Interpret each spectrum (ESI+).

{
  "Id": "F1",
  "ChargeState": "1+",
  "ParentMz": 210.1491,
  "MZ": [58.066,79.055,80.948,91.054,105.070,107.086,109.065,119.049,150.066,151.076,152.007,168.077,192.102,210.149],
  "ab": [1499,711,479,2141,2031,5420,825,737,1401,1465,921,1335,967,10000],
  "assignment": ["C3H8N+","C6H7+","","C7H7+","C8H9+","C8H11+","C7H9O+","","","C9H11O2+","","","","C12H20NO2+ (precursor)"]
}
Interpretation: The ion is C12H20NO2+. (p = 0.99). Eluted at 0.3 min.

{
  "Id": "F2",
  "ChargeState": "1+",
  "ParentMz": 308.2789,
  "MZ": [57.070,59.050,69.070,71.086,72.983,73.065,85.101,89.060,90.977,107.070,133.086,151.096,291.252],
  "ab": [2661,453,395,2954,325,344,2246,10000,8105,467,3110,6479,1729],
  "assignment": ["C4H9+","C3H7O+","","C5H11+","","","C6H13+","","","C4H11O3+","","C6H15O4+","C16H35O4+"]
}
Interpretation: C16H38NO4+; most likely C16H34O4 as [M+NH4]+. No structure assigned. (p = 0.98). Eluted at 5.2 min.
Structure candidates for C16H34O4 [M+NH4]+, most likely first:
2-[2-(2-decoxyethoxy)ethoxy]ethanol, CCCCCCCCCCOCCOCCOCCO 49%
2-[2-[2-(8-methylnonoxy)ethoxy]ethoxy]ethanol, CC(C)CCCCCCCOCCOCCOCCO 14%
2-[2-[2-(3-methylnonoxy)ethoxy]ethoxy]ethanol, CCCCCCC(C)CCOCCOCCOCCO 6%
2-[2-[2-(7-methylnonoxy)ethoxy]ethoxy]ethanol, CCC(C)CCCCCCOCCOCCOCCO 4%
not listed 27%

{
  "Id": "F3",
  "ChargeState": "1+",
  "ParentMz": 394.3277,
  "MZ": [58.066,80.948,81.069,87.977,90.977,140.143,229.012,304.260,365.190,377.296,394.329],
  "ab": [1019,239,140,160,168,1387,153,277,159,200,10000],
  "assignment": ["C3H8N+","","C6H9+","","","C9H18N+","","C18H35NNaO+","","","C22H45NNaO3+ (precursor)"]
}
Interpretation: The ion is C22H45NNaO3+. This ion alone may not settle the call. (p = 0.97). Eluted at 5.3 min.

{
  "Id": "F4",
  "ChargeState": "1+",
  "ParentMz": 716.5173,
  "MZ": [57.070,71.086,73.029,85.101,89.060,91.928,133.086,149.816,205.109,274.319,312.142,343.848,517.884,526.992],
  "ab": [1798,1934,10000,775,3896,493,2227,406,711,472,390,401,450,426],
  "assignment": ["C4H9+","C5H11+","C3H5O2+","C6H13+","C4H9O2+","","C6H13O3+","","C9H17O5+","","","","",""]
}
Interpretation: C35H74NO13+; most likely C35H70O13 as [M+NH4]+. No structure assigned. (p = 0.96). Eluted at 5.6 min.
Structure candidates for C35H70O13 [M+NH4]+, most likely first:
CCCCCCCCOCCOCCOCCOCCOCCOCCOCCOCCOCCOCCOCCC(=O)OC(C)(C)C 8%
CCCCCCCCCCCCOCCOCCOCCOCCOCCOCCOCCOCCOCCOCCOCCC(=O)O 3%
not listed 89%

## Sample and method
Mass spectrometer: Q Exactive
Run type: blank
Dataset: ONR MouseStudy
